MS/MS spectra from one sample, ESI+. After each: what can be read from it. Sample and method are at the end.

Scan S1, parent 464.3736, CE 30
(74.0962;100.0) <C4H12N+>;
(88.1121;34.2) <C5H14N+>;
(102.1277;12.4) <C6H16N+>;
(319.9560;12.3);
(323.0576;10.9)
Composition C28H50NO4+; not identified further. (p = 0.98). RT 19.0 min.

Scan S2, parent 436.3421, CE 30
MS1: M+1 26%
(149.0232;100.0) <C8H5O3+>;
(167.0339;22.1) <C8H7O4+>;
(71.0854;16.3) <C5H11+>;
(57.0698;8.0) <C4H9+>;
(88.1119;6.3);
(74.0963;5.7);
(59.0603;4.4);
(97.0646;3.5);
(99.0440;3.0);
(115.0754;2.2);
(279.1590;2.1)
C26H46NO4+; most likely C26H42O4 as [M+NH4]+. No structure assigned. Class: Benzene and substituted derivatives. (p = 0.91). RT 19.0 min.
Possible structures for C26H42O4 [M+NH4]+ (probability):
- Dinonyl phthalate, CCCCCCCCCOC(=O)c1ccccc1C(=O)OCCCCCCCCC (0.11)
- Octyl decyl phthalate, CCCCCCCCCCOC(=O)c1ccccc1C(=O)OCCCCCCCC (0.05)
- 1-O-heptyl 2-O-undecyl benzene-1,2-dicarboxylate, CCCCCCCCCCCOC(=O)c1ccccc1C(=O)OCCCCCCC (0.04)
- bis(2-ethylheptyl) benzene-1,2-dicarboxylate, CCCCCC(CC)COC(=O)c1ccccc1C(=O)OCC(CC)CCCCC (0.03)
- not listed (0.77)

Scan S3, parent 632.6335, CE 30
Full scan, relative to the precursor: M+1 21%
(250.2527;100.0) <C17H32N+>;
(238.2534;18.9) <C16H32N+>;
(268.2638;11.5) <C17H34NO+>;
(251.2586;2.6);
(582.3726;2.5)
C42H82NO2+; most likely C42H83NO3 as [M+H-H2O]+. No structure assigned. Class: Sphingolipids. (p = 0.96). RT 19.0 min.

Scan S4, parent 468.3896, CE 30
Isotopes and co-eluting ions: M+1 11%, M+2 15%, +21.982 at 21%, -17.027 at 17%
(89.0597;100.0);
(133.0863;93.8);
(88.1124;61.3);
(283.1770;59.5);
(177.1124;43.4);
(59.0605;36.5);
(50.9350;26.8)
Composition C24H54NO7+; not identified further. (p = 0.98). RT 19.0 min.

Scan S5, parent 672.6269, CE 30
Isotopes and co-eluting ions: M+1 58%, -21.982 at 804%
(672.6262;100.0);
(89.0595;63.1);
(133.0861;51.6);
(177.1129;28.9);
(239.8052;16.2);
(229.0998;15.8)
[M+Na]+ of Cer 42:1;O2, C42H83NO3. Another ion of the same compound would help confirm this. (p = 0.90). RT 19.0 min.

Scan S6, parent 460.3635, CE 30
(159.0655;100.0) <C7H11O4+>;
(383.3165;92.1);
(88.1120;72.3);
(119.0853;63.7) <C9H11+>;
(102.1276;55.5);
(135.0798;29.9) <C9H11O+>;
(84.0947;22.8);
(204.8168;22.5);
(312.0987;21.1);
(238.9370;20.5)
Composition C25H50NO6+; not identified further. (p = 0.96). RT 19.1 min.

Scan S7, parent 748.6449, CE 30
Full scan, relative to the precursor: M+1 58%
(95.0854;100.0) <C7H11+>;
(449.3615;97.3) <C28H49O4+>;
(451.3773;81.6) <C28H51O4+>;
(601.5174;65.9) <C39H69O4+>;
(109.1008;40.2) <C8H13+>;
(373.6871;32.0);
(368.8313;31.5);
(133.9855;29.7);
(89.9716;29.1)
Level 3: TG 43:3 | C46H82O6 | [M+NH4]+. Only the total of carbons and double bonds is known. RT 19.1 min.

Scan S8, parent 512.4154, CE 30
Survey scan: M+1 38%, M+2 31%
(89.0597;100.0) <C4H9O2+>;
(133.0856;84.6) <C6H13O3+>;
(327.2029;45.4);
(88.1122;38.7);
(177.1123;28.2) <C8H17O4+>;
(102.1273;24.0);
(366.8870;16.2)
Composition C26H58NO8+; not identified further. (p = 0.99). RT 19.1 min.

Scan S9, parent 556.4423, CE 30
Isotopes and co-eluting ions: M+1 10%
(89.0595;100.0) <C4H9O2+>;
(133.0860;96.8) <C6H13O3+>;
(88.1119;41.5);
(177.1123;23.8) <C8H17O4+>;
(64.9529;17.2);
(535.1435;17.2)
Composition C28H62NO9+; not identified further. (p = 1.00). RT 19.1 min.

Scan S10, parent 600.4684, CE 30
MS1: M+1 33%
(133.0861;100.0) <C6H13O3+>;
(89.0597;91.9) <C4H9O2+>;
(177.1120;34.4) <C8H17O4+>;
(88.1118;30.5);
(85.0405;23.5);
(337.0141;20.9);
(586.0625;18.4)
Composition C30H66NO10+; not identified further. (p = 0.99). RT 19.1 min.

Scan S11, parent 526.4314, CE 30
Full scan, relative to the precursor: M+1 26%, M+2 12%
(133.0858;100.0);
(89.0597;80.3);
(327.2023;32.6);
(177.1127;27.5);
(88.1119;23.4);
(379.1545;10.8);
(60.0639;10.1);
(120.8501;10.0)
Composition C27H60NO8+; not identified further. Class: Organooxygen compounds. (p = 0.99). RT 19.1 min.

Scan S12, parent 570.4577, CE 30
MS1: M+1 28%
(89.0595;100.0) <C4H9O2+>;
(133.0860;81.7) <C6H13O3+>;
(177.1123;24.9) <C8H17O4+>;
(88.1120;19.7);
(371.2306;11.3);
(107.8541;9.5);
(232.9860;9.2)
C29H64NO9+; most likely C29H60O9 as [M+NH4]+. No structure assigned. Class: Organooxygen compounds. (p = 0.94). RT 19.1 min.
Possible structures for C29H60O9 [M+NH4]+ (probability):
- CCCCCCCCCCCC(C)OCCOCCOCCOCCOCCOCCOCCOCCO (0.26)
- CCCCCCCCCCCCCOCCOCCOCCOCCOCCOCCOCCOCCO (0.14)
- CCCCCCCCCCC(CC)OCCOCCOCCOCCOCCOCCOCCOCCO (in silico) (0.04)
- CCCCCCC(CCCCCC)OCCOCCOCCOCCOCCOCCOCCOCCO (in silico) (0.03)
- not listed (0.53)

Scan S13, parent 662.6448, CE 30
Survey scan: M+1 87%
(250.2525;100.0) <C17H32N+>;
(495.2671;35.8);
(238.2529;24.4) <C16H32N+>;
(551.3291;23.3);
(268.2631;19.2) <C17H34NO+>;
(644.6321;13.0) <C43H82NO2+ (H2O lost)>;
(662.6396;10.8) <C43H84NO3+ precursor>;
(607.3917;10.7);
(439.2045;9.6);
(184.0735;7.0);
(88.1120;6.3) <C5H14N+>;
(278.2857;4.5);
(251.2564;3.4);
(96.9780;2.8)
C43H84NO3+; most likely C43H83NO3 as [M+H]+. No structure assigned. (p = 0.97). RT 19.1 min.

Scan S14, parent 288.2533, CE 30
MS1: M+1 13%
(106.0860;100.0) <C4H12NO2+>;
(88.0756;54.9) <C4H10NO+>;
(227.2009;25.9) <C14H27O2+ (C2H7NO lost)>;
(288.2545;17.2) <C16H34NO3+ precursor>;
(167.0118;11.5);
(55.0383;10.3);
(118.1256;10.2);
(57.9449;9.9);
(167.8965;9.9);
(253.7926;9.9);
(238.8179;8.8)
[M+H]+ of C16H33NO3: Lauryl diethanolamide, CCCCCCCCCCCC(=O)N(CCO)CCO, or an isomer much like it. (p = 0.96). RT 19.1 min.
Possible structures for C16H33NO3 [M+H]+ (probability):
- Lauryl diethanolamide, CCCCCCCCCCCC(=O)N(CCO)CCO (0.15)
- not listed (0.85)

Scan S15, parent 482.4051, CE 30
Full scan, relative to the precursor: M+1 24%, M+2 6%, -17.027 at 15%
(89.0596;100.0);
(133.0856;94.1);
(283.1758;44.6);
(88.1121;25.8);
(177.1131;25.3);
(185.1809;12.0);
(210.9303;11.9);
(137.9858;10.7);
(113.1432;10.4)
Composition C25H56NO7+; not identified further. (p = 0.98). RT 19.1 min.

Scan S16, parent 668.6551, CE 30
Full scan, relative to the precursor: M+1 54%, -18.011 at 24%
(650.6430;100.0) <C42H84NO3+ (H2O lost)>;
(270.2795;28.5) <C17H36NO+>;
(252.2689;19.7) <C17H34N+>;
(632.6366;11.6);
(383.3014;8.4);
(161.0701;6.8);
(383.2333;6.5);
(214.1319;6.4);
(287.2765;6.2)
C42H86NO4+; most likely C42H85NO4 as [M+H]+. No structure assigned. (p = 0.96). RT 19.1 min.

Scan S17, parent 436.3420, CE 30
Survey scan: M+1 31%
(149.0231;100.0) <C8H5O3+>;
(167.0337;21.8) <C8H7O4+>;
(71.0854;13.5) <C5H11+>;
(57.0698;9.3) <C4H9+>;
(74.0963;5.2);
(88.1117;4.8);
(59.0602;3.6);
(113.1327;2.6);
(99.0438;2.3);
(97.0645;2.1);
(150.0266;2.1)
C26H46NO4+; most likely C26H42O4 as [M+NH4]+. No structure assigned. (p = 0.97). RT 19.1 min.

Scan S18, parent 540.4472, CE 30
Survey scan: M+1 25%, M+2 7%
(89.0597;100.0);
(133.0861;91.3);
(327.2005;33.9) <C14H31O8+>;
(311.2958;27.3);
(60.9178;24.4);
(256.2623;22.8) <C16H34NO+>;
(144.1145;21.2);
(177.1120;20.3);
(87.0433;18.2) <C4H7O2+>
Composition C28H62NO8+; not identified further. (p = 0.98). RT 19.1 min.

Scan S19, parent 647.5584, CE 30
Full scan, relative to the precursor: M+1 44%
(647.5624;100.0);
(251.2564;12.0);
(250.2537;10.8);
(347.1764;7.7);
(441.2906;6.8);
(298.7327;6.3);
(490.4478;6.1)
No confident match or formula. RT 19.1 min.

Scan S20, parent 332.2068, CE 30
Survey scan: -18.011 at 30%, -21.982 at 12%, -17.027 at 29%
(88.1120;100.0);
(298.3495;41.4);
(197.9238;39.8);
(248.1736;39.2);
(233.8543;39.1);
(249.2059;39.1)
Unassigned. RT 19.1 min.

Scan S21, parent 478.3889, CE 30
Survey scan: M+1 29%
(88.1120;100.0) <C5H14N+>;
(59.0603;2.4)
Composition C29H52NO4+; not identified further. (p = 0.97). RT 19.2 min.

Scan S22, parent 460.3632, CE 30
(159.0653;100.0) <C7H11O4+>;
(88.1119;88.6);
(119.0856;77.0) <C9H11+>;
(383.3138;70.8) <C23H43O4+ (C2H7NO2 lost)>;
(102.1275;62.2);
(59.0606;31.5);
(302.3685;27.8);
(97.9340;27.1);
(226.7895;27.0);
(117.0364;24.3);
(59.0443;23.9);
(233.2070;22.9);
(182.1015;22.7) <C6H16NO5+>
Composition C25H50NO6+; not identified further. (p = 0.96). RT 19.2 min.

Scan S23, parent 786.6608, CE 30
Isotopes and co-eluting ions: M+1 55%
(543.4426;100.0);
(184.0735;95.6);
(491.4096;83.4) <C31H55O4+>;
(121.1017;68.4) <C9H13+>;
(93.0697;59.6) <C7H9+>;
(95.0857;54.2) <C7H11+>;
(135.1167;51.7) <C10H15+>;
(97.1009;47.9) <C7H13+>
Level 3: TG 46:5 | C49H84O6 | [M+NH4]+. Only the total of carbons and double bonds is known. RT 19.2 min.

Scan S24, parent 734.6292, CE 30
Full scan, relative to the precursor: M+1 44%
(477.3938;100.0) <C30H53O4+>;
(519.4404;95.7) <C33H59O4+>;
(297.2422;86.9) <C18H33O3+>;
(505.4247;78.0) <C32H57O4+>;
(121.1009;61.0) <C9H13+>;
(135.1166;40.6) <C10H15+>;
(163.1480;39.5) <C12H19+>;
(95.0854;35.6) <C7H11+>;
(491.4092;31.9) <C31H55O4+>;
(109.1009;31.4) <C8H13+>;
(83.0854;30.4) <C6H11+>;
(81.0698;29.4) <C6H9+>;
(533.4566;28.7) <C34H61O4+>;
(97.1010;22.7) <C7H13+>
Composition C45H84NO6+; not identified further. (p = 0.99). RT 19.2 min.

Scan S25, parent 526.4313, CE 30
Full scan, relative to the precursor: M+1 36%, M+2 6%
(133.0858;100.0);
(89.0596;84.4);
(88.1122;27.1);
(327.2005;25.0) <C14H31O8+>;
(177.1124;19.9);
(102.1281;12.7);
(288.1909;10.5);
(63.0368;8.7);
(143.9946;8.2)
Composition C27H60NO8+; not identified further. (p = 0.99). RT 19.2 min.

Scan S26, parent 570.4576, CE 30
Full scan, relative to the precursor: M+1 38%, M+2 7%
(133.0856;100.0) <C6H13O3+>;
(89.0597;85.3) <C4H9O2+>;
(88.1121;24.0);
(177.1122;19.4) <C8H17O4+>;
(317.2120;11.9);
(118.1238;10.8);
(387.1106;10.7);
(120.1173;10.4)
Composition C29H64NO9+; not identified further. Class: Organooxygen compounds. (p = 0.97). RT 19.2 min.

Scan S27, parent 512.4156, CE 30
(89.0594;100.0) <C4H9O2+>;
(133.0859;85.2) <C6H13O3+>;
(88.1122;44.5);
(177.1124;33.5) <C8H17O4+>;
(327.2026;28.8);
(256.2629;21.2) <C16H34NO+>;
(235.1229;19.6);
(60.0150;16.4);
(351.6525;15.5)
Composition C26H58NO8+; not identified further. (p = 0.99). RT 19.2 min.

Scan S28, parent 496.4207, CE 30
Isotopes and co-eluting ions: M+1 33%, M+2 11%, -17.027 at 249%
(89.0595;100.0);
(133.0859;87.7);
(283.1741;33.7) <C12H27O7+>;
(177.1125;30.6);
(59.0604;26.0);
(88.1117;23.5);
(175.7894;20.2)
Composition C26H58NO7+; not identified further. (p = 0.92). RT 19.2 min.

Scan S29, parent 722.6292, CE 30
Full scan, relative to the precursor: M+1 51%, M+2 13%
(465.3943;100.0) <C29H53O4+>;
(437.3624;96.6) <C27H49O4+>;
(423.3466;65.8) <C26H47O4+>;
(479.4089;60.4) <C30H55O4+>;
(95.0853;48.1) <C7H11+>;
(589.5195;37.2) <C38H69O4+>;
(505.4227;36.4);
(109.1010;34.6) <C8H13+>;
(81.0699;28.2) <C6H9+>;
(121.1009;27.4) <C9H13+>;
(97.1011;25.7) <C7H13+>;
(123.1165;24.8) <C9H15+>;
(83.0854;22.3) <C6H11+>;
(135.1164;21.7) <C10H15+>
Lipid: TG 41:2 (C44H80O6, [M+NH4]+). RT 19.2 min.

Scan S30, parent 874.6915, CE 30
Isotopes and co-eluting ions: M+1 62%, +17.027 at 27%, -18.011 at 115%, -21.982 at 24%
(555.4401;100.0) <C36H59O4+>;
(121.1009;59.8) <C9H13+>;
(201.1655;59.0);
(145.1017;57.6) <C11H13+>;
(297.2434;56.8);
(119.0855;54.2) <C9H11+>;
(561.4830;50.0);
(131.0853;47.9) <C10H11+>;
(95.0857;45.7) <C7H11+>;
(159.1165;42.4) <C12H15+>;
(93.0698;40.2) <C7H9+>;
(107.0859;36.6) <C8H11+>;
(646.4721;31.8);
(109.1018;31.7) <C8H13+>
C56H92NO6+; most likely C56H88O6 as [M+NH4]+. No structure assigned. (p = 1.00). RT 19.2 min.

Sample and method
Species: Caenorhabditis elegans
Acquired on: Thermo Orbitrap ID-X Tribrid
Medium: NGM plates with OP50, 51 mM NaCl
Method: positive mode lipidomics, C18
Time: day 1 adult
Genotype: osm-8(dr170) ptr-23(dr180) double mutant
Material: whole worms (day 1 adults)
Run details: sample source: C.Elegans tissue
Study: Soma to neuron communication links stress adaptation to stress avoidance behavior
